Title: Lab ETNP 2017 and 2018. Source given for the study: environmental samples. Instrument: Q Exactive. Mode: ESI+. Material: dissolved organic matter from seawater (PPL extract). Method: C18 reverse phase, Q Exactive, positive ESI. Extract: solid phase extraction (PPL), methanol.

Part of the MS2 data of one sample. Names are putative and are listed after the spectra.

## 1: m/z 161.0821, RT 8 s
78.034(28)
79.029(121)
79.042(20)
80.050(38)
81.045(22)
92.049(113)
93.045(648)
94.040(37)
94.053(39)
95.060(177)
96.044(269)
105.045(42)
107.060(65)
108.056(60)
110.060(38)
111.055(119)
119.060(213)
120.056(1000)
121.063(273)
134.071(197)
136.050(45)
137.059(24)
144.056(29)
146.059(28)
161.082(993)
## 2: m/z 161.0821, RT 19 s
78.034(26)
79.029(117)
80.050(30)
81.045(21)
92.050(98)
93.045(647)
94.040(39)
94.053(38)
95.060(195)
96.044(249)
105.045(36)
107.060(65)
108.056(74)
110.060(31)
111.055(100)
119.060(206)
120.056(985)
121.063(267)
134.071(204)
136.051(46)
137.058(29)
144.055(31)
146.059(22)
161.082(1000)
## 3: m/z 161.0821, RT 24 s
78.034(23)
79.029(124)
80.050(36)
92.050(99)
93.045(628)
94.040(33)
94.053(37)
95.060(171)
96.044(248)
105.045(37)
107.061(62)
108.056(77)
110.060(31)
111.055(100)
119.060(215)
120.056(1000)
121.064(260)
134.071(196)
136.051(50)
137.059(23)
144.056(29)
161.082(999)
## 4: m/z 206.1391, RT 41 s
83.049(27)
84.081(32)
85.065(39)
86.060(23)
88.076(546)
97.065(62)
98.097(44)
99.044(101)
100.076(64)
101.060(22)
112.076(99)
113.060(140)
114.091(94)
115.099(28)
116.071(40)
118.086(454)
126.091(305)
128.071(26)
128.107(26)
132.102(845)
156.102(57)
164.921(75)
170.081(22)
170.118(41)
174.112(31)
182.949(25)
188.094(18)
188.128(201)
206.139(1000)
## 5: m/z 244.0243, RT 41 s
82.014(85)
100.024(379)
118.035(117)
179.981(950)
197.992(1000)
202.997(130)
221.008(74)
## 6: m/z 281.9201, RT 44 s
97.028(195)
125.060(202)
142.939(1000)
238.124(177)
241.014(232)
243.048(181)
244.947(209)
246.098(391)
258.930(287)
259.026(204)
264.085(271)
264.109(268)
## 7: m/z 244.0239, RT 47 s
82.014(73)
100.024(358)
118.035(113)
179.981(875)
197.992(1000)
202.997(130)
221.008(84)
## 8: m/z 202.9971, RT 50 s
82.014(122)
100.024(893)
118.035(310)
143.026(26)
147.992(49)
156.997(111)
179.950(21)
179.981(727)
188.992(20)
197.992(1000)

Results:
1 (161.0821): Composition C8H9N4+; not identified further. Estimated probability 1.00.
Assigned peaks: 161.082: C8H9N4+ precursor; 134.071: C7H8N3+; 121.063: C6H7N3+•; 120.056: C6H6N3+; 119.060: C7H7N2+; 108.056: C5H6N3+; 107.060: C6H7N2+; 105.045: C6H5N2+; 95.060: C5H7N2+; 93.045: C5H5N2+; 92.049: C6H6N+; 79.029: C4H3N2+
2 (161.0821): Composition C8H9N4+; not identified further.
Assigned peaks: 161.082: C8H9N4+ precursor; 134.071: C7H8N3+; 121.063: C6H7N3+•; 120.056: C6H6N3+; 119.060: C7H7N2+; 108.056: C5H6N3+; 107.060: C6H7N2+; 95.060: C5H7N2+; 93.045: C5H5N2+; 92.050: C6H6N+; 79.029: C4H3N2+
3 (161.0821): Composition C8H9N4+; not identified further.
Assigned peaks: 161.082: C8H9N4+ precursor; 134.071: C7H8N3+; 121.064: C6H7N3+•; 120.056: C6H6N3+; 119.060: C7H7N2+; 108.056: C5H6N3+; 107.061: C6H7N2+; 95.060: C5H7N2+; 93.045: C5H5N2+; 92.050: C6H6N+; 79.029: C4H3N2+
4 (206.1391): Composition C9H20NO4+; not identified further. Estimated probability 1.00.
Assigned peaks: 206.139: C9H20NO4+ precursor; 188.128: C9H18NO3+; 170.118: C9H16NO2+; 156.102: C8H14NO2+; 132.102: C6H14NO2+; 126.091: C7H12NO+; 118.086: C5H12NO2+; 116.071: C5H10NO2+; 114.091: C6H12NO+; 113.060: C6H9O2+; 112.076: C6H10NO+; 100.076: C5H10NO+; 99.044: C5H7O2+; 98.097: C6H12N+; 97.065: C6H9O+; 88.076: C4H10NO+; 85.065: C5H9O+
5 (244.0243): No confident match or formula.
6 (281.9201): No annotation.
7 (244.0239): No annotation.
8 (202.9971): Not annotated.
